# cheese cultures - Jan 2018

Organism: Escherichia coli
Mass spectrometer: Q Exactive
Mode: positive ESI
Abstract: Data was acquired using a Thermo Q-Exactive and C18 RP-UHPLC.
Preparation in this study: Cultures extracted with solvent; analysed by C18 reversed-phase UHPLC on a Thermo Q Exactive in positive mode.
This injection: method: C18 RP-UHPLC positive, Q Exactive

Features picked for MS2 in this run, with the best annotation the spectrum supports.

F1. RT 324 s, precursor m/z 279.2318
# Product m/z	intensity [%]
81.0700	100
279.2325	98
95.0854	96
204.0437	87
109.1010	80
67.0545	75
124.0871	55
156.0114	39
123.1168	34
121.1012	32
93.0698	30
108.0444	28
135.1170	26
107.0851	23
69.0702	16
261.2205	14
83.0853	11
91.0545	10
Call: Composition C18H31O2+; not identified further.
Fragment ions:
67.0545 C5H7+
69.0702 C5H9+
81.0700 C6H9+
83.0853 C6H11+
91.0545 C7H7+
93.0698 C7H9+
95.0854 C7H11+
107.0851 C8H11+
109.1010 C8H13+
121.1012 C9H13+
123.1168 C9H15+
135.1170 C10H15+
261.2205 C18H29O+ loss of H2O
279.2325 C18H31O2+ (precursor)

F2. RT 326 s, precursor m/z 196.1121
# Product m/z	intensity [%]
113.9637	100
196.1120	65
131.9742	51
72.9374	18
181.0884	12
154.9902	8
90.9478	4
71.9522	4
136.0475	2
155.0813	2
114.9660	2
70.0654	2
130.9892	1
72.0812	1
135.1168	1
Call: No confident match or formula.

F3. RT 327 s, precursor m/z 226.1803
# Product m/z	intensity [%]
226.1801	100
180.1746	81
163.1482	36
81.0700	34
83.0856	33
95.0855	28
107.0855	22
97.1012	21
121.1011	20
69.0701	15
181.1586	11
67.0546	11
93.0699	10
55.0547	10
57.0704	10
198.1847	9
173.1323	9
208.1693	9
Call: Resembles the [M+H-H2O]+ spectrum of FA 13:1;O2 (m/z 227.1642); the precursor differs by +HN -O. Ion formula C13H24NO2+. Likely change: O replaced by NH (such as acid to amide). Treat the relationship as a lead only.
Fragment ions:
55.0547 C4H7+
57.0704 C4H9+
67.0546 C5H7+
69.0701 C5H9+
81.0700 C6H9+
83.0856 C6H11+
93.0699 C7H9+
95.0855 C7H11+
97.1012 C7H13+
107.0855 C8H11+
121.1011 C9H13+
163.1482 C12H19+ loss of CH5NO2
180.1746 C12H22N+ loss of CH2O2
181.1586 C12H21O+ loss of CH3NO
226.1801 C13H24NO2+ (precursor)

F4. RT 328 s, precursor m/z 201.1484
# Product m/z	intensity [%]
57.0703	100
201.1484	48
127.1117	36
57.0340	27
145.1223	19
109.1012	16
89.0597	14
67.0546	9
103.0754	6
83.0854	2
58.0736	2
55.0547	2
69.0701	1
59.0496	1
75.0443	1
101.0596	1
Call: Composition C11H21O3+; not identified further.
Fragment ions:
57.0340 C3H5O+
57.0703 C4H9+
67.0546 C5H7+
103.0754 C5H11O2+ loss of C6H10O
109.1012 C8H13+ loss of C3H8O3
127.1117 C8H15O+ loss of C3H6O2
145.1223 C8H17O2+ loss of C3H4O
201.1484 C11H21O3+ (precursor)

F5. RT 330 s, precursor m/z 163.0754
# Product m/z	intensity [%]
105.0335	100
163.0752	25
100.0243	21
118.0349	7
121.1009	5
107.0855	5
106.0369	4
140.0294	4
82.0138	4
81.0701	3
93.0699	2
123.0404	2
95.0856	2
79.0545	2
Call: Composition C10H11O2+; not identified further.
Fragment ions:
105.0335 C7H5O+ loss of C3H6O
107.0855 C8H11+ loss of C2O2
163.0752 C10H11O2+ (precursor)
Possible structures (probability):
Benzoylacetone, CC(=O)CC(=O)c1ccccc1 as [M+H]+ (30%)
Allyl benzoate, C=CCOC(=O)c1ccccc1 as [M+H]+ (7%)
3-hydroxypropyl benzoate, O=C(OCCCO)c1ccccc1 as [M+H-H2O]+ (5%)
2-hydroxypropyl benzoate, CC(O)COC(=O)c1ccccc1 as [M+H-H2O]+ (4%)
not listed (54%)

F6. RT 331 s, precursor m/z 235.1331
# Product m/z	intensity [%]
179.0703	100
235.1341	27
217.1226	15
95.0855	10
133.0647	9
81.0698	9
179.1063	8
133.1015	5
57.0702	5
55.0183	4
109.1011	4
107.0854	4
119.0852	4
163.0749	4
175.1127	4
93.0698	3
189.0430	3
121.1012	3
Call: Composition C14H19O3+; not identified further.
Fragment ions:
55.0183 C3H3O+
57.0702 C4H9+
81.0698 C6H9+
95.0855 C7H11+
107.0854 C8H11+
109.1011 C8H13+
133.0647 C9H9O+
133.1015 C10H13+
179.0703 C10H11O3+ loss of C4H8
179.1063 C11H15O2+ loss of C3H4O
217.1226 C14H17O2+ loss of H2O
235.1341 C14H19O3+ (precursor)

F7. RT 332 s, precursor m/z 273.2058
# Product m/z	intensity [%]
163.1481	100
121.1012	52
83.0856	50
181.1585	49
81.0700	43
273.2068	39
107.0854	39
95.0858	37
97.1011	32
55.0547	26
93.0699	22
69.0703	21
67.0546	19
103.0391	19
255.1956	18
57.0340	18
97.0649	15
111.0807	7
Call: Composition C15H29O4+; not identified further.
Fragment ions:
55.0547 C4H7+
57.0340 C3H5O+
67.0546 C5H7+
69.0703 C5H9+
81.0700 C6H9+
83.0856 C6H11+
93.0699 C7H9+
95.0858 C7H11+
97.0649 C6H9O+
97.1011 C7H13+
103.0391 C4H7O3+
107.0854 C8H11+
111.0807 C7H11O+
121.1012 C9H13+
163.1481 C12H19+
181.1585 C12H21O+ loss of C3H8O3
255.1956 C15H27O3+ loss of H2O
273.2068 C15H29O4+ (precursor)

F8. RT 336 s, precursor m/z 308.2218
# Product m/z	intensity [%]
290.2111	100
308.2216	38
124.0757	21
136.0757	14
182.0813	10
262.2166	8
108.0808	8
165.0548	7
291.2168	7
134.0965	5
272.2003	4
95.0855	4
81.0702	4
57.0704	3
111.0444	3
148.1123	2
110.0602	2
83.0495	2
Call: Ion C18H30NO3+, likely [M+H]+ of C18H29NO3; structure open.
Fragment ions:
108.0808 C7H10N+
124.0757 C7H10NO+
134.0965 C9H12N+
136.0757 C8H10NO+
165.0548 C9H9O3+
182.0813 C9H12NO3+
262.2166 C17H28NO+ loss of CH2O2
272.2003 C18H26NO+ loss of 2 H2O
290.2111 C18H28NO2+ loss of H2O
308.2216 C18H30NO3+ (precursor)

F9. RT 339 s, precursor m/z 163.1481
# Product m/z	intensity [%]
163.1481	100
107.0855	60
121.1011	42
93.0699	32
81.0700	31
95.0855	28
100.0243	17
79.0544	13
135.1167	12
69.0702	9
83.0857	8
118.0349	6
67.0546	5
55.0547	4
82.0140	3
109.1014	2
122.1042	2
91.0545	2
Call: Composition C12H19+; not identified further. Possibly formed in the source.
Fragment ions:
55.0547 C4H7+
67.0546 C5H7+ loss of C7H12
69.0702 C5H9+ loss of C7H10
79.0544 C6H7+ loss of C6H12
81.0700 C6H9+ loss of C6H10
83.0857 C6H11+ loss of C6H8
93.0699 C7H9+ loss of C5H10
95.0855 C7H11+ loss of C5H8
107.0855 C8H11+ loss of C4H8
121.1011 C9H13+ loss of C3H6
135.1167 C10H15+ loss of C2H4
163.1481 C12H19+ (precursor)

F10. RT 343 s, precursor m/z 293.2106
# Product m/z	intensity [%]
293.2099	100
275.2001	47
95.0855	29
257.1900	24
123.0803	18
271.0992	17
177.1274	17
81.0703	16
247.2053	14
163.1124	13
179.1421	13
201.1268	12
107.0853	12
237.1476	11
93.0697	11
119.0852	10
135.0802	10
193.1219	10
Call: Composition C18H29O3+; not identified further.
Fragment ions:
81.0703 C6H9+
93.0697 C7H9+
95.0855 C7H11+
107.0853 C8H11+
119.0852 C9H11+
123.0803 C8H11O+
135.0802 C9H11O+
163.1124 C11H15O+
177.1274 C12H17O+
179.1421 C12H19O+
193.1219 C12H17O2+
247.2053 C17H27O+ loss of CH2O2
257.1900 C18H25O+ loss of 2 H2O
275.2001 C18H27O2+ loss of H2O
293.2099 C18H29O3+ (precursor)

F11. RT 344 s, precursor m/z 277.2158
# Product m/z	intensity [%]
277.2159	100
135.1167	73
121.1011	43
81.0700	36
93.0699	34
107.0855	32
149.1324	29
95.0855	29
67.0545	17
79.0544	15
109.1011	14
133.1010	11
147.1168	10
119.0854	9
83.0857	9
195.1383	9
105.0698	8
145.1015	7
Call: Composition C18H29O2+; not identified further. Likely class: Fatty Acyls.
Fragment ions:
67.0545 C5H7+
79.0544 C6H7+
81.0700 C6H9+
83.0857 C6H11+
93.0699 C7H9+
95.0855 C7H11+
105.0698 C8H9+
107.0855 C8H11+
109.1011 C8H13+
119.0854 C9H11+
121.1011 C9H13+
133.1010 C10H13+
135.1167 C10H15+
145.1015 C11H13+
147.1168 C11H15+
149.1324 C11H17+
195.1383 C12H19O2+ loss of C6H10
277.2159 C18H29O2+ (precursor)

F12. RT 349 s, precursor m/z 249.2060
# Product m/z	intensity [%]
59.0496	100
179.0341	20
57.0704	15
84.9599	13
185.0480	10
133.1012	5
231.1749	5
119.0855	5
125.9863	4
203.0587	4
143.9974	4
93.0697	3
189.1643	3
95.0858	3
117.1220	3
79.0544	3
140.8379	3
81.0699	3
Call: Composition C13H29O4+; not identified further.
Fragment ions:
57.0704 C4H9+
59.0496 C3H7O+
119.0855 C9H11+
133.1012 C10H13+

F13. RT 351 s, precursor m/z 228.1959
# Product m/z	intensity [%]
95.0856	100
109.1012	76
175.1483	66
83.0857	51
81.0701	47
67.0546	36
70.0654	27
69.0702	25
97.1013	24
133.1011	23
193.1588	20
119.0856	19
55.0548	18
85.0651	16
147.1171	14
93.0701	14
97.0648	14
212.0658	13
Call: Composition C13H26NO2+; not identified further.
Fragment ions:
55.0548 C4H7+
67.0546 C5H7+
69.0702 C5H9+
70.0654 C4H8N+
81.0701 C6H9+
83.0857 C6H11+
85.0651 C5H9O+
93.0701 C7H9+
95.0856 C7H11+
97.0648 C6H9O+
97.1013 C7H13+
109.1012 C8H13+
119.0856 C9H11+
133.1011 C10H13+ loss of C3H13NO2
147.1171 C11H15+ loss of C2H11NO2
175.1483 C13H19+ loss of 2 H2O + NH3
193.1588 C13H21O+ loss of H2O + NH3

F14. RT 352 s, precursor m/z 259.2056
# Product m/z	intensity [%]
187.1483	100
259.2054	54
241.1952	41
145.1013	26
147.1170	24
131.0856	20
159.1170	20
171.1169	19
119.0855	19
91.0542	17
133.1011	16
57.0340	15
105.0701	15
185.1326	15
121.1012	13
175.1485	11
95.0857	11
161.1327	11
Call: Composition C18H27O+; not identified further.
Fragment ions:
57.0340 C3H5O+
91.0542 C7H7+
95.0857 C7H11+
105.0701 C8H9+
119.0855 C9H11+
121.1012 C9H13+
131.0856 C10H11+
133.1011 C10H13+
145.1013 C11H13+
147.1170 C11H15+
159.1170 C12H15+
161.1327 C12H17+ loss of C6H10O
171.1169 C13H15+ loss of C5H12O
175.1485 C13H19+ loss of C5H8O
185.1326 C14H17+ loss of C4H10O
187.1483 C14H19+ loss of C4H8O
241.1952 C18H25+ loss of H2O
259.2054 C18H27O+ (precursor)

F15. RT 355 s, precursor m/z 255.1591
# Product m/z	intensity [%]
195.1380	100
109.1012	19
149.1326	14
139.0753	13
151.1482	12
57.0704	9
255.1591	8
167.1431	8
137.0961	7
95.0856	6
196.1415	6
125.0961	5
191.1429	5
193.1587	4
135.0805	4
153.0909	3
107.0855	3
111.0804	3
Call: Composition C14H23O4+; not identified further.
Fragment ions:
57.0704 C4H9+
95.0856 C7H11+
109.1012 C8H13+
125.0961 C8H13O+
135.0805 C9H11O+
137.0961 C9H13O+
139.0753 C8H11O2+
149.1326 C11H17+
151.1482 C11H19+
167.1431 C11H19O+ loss of C3H4O3
191.1429 C13H19O+ loss of CH2O2 + H2O
193.1587 C13H21O+ loss of CH2O3
195.1380 C12H19O2+ loss of C2H4O2
255.1591 C14H23O4+ (precursor)

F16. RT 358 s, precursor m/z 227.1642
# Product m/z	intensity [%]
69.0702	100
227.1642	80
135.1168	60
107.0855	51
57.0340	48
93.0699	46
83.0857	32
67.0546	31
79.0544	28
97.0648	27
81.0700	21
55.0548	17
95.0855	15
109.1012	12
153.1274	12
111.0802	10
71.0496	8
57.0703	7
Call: Composition C13H23O3+; not identified further.
Fragment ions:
55.0548 C4H7+
57.0340 C3H5O+
57.0703 C4H9+
67.0546 C5H7+
69.0702 C5H9+
71.0496 C4H7O+
79.0544 C6H7+
81.0700 C6H9+
83.0857 C6H11+
93.0699 C7H9+
95.0855 C7H11+
97.0648 C6H9O+
107.0855 C8H11+
109.1012 C8H13+
111.0802 C7H11O+
135.1168 C10H15+ loss of C3H8O3
153.1274 C10H17O+ loss of C3H6O2
227.1642 C13H23O3+ (precursor)

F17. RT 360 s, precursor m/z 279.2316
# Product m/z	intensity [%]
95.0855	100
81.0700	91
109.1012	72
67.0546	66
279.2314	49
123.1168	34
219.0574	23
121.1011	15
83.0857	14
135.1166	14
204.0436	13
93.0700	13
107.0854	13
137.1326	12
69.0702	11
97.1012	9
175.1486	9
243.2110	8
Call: Composition C18H31O2+; not identified further.
Fragment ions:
67.0546 C5H7+
69.0702 C5H9+
81.0700 C6H9+
83.0857 C6H11+
93.0700 C7H9+
95.0855 C7H11+
97.1012 C7H13+
107.0854 C8H11+
109.1012 C8H13+
121.1011 C9H13+
123.1168 C9H15+
135.1166 C10H15+
137.1326 C10H17+
175.1486 C13H19+
243.2110 C18H27+ loss of 2 H2O
279.2314 C18H31O2+ (precursor)

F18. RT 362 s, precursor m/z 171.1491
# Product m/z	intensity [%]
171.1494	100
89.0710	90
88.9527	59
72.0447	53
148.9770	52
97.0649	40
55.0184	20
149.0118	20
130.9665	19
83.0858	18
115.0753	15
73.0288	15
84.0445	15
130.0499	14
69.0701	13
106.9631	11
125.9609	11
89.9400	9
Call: Composition C9H19N2O+; not identified further.
Fragment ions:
55.0184 C3H3O+
69.0701 C5H9+
72.0447 C3H6NO+ loss of C6H13N
83.0858 C6H11+ loss of C3H8N2O
84.0445 C4H6NO+ loss of C5H13N
89.0710 C3H9N2O+ loss of C6H10
97.0649 C6H9O+ loss of C3H10N2
171.1494 C9H19N2O+ (precursor)
Possible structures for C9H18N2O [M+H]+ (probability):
3-Cyclohexyl-1,1-dimethylurea, CN(C)C(=O)NC1CCCCC1 (37%)
not listed (63%)

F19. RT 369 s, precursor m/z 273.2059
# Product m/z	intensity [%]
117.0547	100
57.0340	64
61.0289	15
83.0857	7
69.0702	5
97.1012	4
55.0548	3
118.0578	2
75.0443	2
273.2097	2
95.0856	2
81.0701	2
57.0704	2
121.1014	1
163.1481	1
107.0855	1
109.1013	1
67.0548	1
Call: Ion C15H29O4+, likely [M+H]+ of C15H28O4; structure open.
Fragment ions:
57.0340 C3H5O+
61.0289 C2H5O2+
69.0702 C5H9+
83.0857 C6H11+
117.0547 C5H9O3+
Possible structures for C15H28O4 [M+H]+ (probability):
(2-nonyl-1,3-dioxolan-4-yl)methyl acetate, CCCCCCCCCC1OCC(COC(C)=O)O1 (43%)
not listed (57%)

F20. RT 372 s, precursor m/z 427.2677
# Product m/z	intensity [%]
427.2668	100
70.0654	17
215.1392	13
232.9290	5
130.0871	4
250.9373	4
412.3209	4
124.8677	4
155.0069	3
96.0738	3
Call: Unassigned.

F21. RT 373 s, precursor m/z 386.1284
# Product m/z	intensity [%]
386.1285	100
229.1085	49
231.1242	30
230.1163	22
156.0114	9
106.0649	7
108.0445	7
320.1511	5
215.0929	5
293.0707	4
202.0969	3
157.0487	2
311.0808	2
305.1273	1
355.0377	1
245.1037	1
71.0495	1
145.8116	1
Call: Level 3: related to the [M+H]+ ion of Sulfapyrazole, Cc1cc(NS(=O)(=O)c2ccc(N)cc2)n(-c2ccccc2)n1, with +C2H3NO (+57.0215 Da). That gives C18H19N5O3S ([M+H]+). The formula is firmer than the structure.
Fragment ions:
106.0649 C7H8N+
108.0445 C6H6NO+
156.0114 C6H6NO2S+
202.0969 C11H12N3O+
215.0929 C11H11N4O+
229.1085 C12H13N4O+
230.1163 C12H14N4O+•
231.1242 C12H15N4O+
293.0707 C12H13N4O3S+ loss of C6H7N
386.1285 C18H20N5O3S+ (precursor)

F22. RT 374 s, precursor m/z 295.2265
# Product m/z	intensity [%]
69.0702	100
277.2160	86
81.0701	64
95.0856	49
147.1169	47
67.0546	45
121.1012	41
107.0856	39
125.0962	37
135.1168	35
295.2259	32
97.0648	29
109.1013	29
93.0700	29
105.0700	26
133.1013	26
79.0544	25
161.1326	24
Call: Composition C18H31O3+; not identified further.
Fragment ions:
67.0546 C5H7+
69.0702 C5H9+
79.0544 C6H7+
81.0701 C6H9+
93.0700 C7H9+
95.0856 C7H11+
97.0648 C6H9O+
105.0700 C8H9+
107.0856 C8H11+
109.1013 C8H13+
121.1012 C9H13+
125.0962 C8H13O+
133.1013 C10H13+
135.1168 C10H15+
147.1169 C11H15+
161.1326 C12H17+
277.2160 C18H29O2+ loss of H2O
295.2259 C18H31O3+ (precursor)

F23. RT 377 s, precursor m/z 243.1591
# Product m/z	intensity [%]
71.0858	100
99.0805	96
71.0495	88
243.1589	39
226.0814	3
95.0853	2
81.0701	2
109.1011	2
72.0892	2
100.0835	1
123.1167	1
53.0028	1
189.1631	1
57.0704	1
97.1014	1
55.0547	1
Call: Composition C13H23O4+; not identified further.
Fragment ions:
71.0495 C4H7O+
71.0858 C5H11+
99.0805 C6H11O+
243.1589 C13H23O4+ (precursor)
Possible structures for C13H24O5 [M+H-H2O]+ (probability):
(3-butanoyloxy-2-hydroxypropyl) hexanoate, CCCCCC(=O)OCC(O)COC(=O)CCC (12%)
(1-butanoyloxy-3-hydroxypropan-2-yl) hexanoate, CCCCCC(=O)OC(CO)COC(=O)CCC (in silico) (4%)
not listed (84%)

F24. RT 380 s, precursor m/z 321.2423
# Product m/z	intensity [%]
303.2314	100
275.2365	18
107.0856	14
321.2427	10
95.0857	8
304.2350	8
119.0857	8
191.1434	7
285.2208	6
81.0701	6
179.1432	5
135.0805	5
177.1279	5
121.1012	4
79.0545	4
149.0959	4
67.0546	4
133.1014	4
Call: Ion C20H33O3+, likely [M+H]+ of C20H32O3; structure open.
Fragment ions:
79.0545 C6H7+
81.0701 C6H9+
95.0857 C7H11+
107.0856 C8H11+
119.0857 C9H11+
121.1012 C9H13+
135.0805 C9H11O+
177.1279 C12H17O+
179.1432 C12H19O+
191.1434 C13H19O+
275.2365 C19H31O+ loss of CH2O2
285.2208 C20H29O+ loss of 2 H2O
303.2314 C20H31O2+ loss of H2O
321.2427 C20H33O3+ (precursor)

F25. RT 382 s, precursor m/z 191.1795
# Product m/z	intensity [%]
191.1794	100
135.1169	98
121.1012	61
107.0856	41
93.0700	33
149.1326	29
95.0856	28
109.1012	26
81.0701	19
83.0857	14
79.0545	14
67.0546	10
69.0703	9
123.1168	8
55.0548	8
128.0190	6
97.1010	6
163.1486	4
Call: Composition C14H23+; not identified further.
Fragment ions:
55.0548 C4H7+
67.0546 C5H7+
69.0703 C5H9+
79.0545 C6H7+
81.0701 C6H9+
83.0857 C6H11+
93.0700 C7H9+ loss of C7H14
95.0856 C7H11+ loss of C7H12
97.1010 C7H13+ loss of C7H10
107.0856 C8H11+ loss of C6H12
109.1012 C8H13+ loss of C6H10
121.1012 C9H13+ loss of C5H10
123.1168 C9H15+ loss of C5H8
135.1169 C10H15+ loss of C4H8
149.1326 C11H17+ loss of C3H6
163.1486 C12H19+ loss of C2H4
191.1794 C14H23+ (precursor)

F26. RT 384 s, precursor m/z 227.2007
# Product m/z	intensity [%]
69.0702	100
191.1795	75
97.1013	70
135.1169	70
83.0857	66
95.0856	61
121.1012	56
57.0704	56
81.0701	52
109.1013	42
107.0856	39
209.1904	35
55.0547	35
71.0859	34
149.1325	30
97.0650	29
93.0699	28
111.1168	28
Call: Composition C14H27O2+; not identified further.
Fragment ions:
55.0547 C4H7+
57.0704 C4H9+
69.0702 C5H9+
71.0859 C5H11+
81.0701 C6H9+
83.0857 C6H11+
93.0699 C7H9+
95.0856 C7H11+
97.0650 C6H9O+
97.1013 C7H13+
107.0856 C8H11+
109.1013 C8H13+
111.1168 C8H15+
121.1012 C9H13+
149.1325 C11H17+ loss of C3H10O2
191.1795 C14H23+ loss of 2 H2O
209.1904 C14H25O+ loss of H2O

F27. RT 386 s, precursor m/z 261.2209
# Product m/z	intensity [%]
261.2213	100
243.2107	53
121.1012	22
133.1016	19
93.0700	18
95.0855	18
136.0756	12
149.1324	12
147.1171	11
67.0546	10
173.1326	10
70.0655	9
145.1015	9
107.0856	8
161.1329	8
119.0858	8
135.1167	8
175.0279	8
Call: Formula only (level 4): ion C18H29O+; adduct uncertain.
Fragment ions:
67.0546 C5H7+
93.0700 C7H9+
95.0855 C7H11+
107.0856 C8H11+
119.0858 C9H11+
121.1012 C9H13+
133.1016 C10H13+
135.1167 C10H15+
145.1015 C11H13+
147.1171 C11H15+
149.1324 C11H17+
161.1329 C12H17+
173.1326 C13H17+ loss of C5H12O
243.2107 C18H27+ loss of H2O
261.2213 C18H29O+ (precursor)

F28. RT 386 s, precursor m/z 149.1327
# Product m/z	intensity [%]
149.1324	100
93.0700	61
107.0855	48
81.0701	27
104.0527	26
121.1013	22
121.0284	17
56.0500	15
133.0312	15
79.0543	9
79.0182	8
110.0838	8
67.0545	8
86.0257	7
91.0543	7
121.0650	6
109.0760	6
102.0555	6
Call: Composition C11H17+; not identified further.
Fragment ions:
67.0545 C5H7+ loss of C6H10
79.0543 C6H7+ loss of C5H10
81.0701 C6H9+ loss of C5H8
91.0543 C7H7+ loss of C4H10
93.0700 C7H9+ loss of C4H8
107.0855 C8H11+ loss of C3H6
121.1013 C9H13+ loss of C2H4
149.1324 C11H17+ (precursor)

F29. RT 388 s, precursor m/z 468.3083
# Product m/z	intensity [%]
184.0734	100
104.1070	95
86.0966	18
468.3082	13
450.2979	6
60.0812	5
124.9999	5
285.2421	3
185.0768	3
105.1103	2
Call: Lipid: LPC 14:0 (C22H46NO7P, [M+H]+). Branching and the place of the chain on the backbone are not determined.
Fragment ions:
60.0812 C3H10N+
86.0966 C5H12N+
104.1070 C5H14NO+
124.9999 C2H6O4P+
184.0734 C5H15NO4P+
450.2979 C22H45NO6P+ loss of H2O
468.3082 C22H47NO7P+ (precursor)
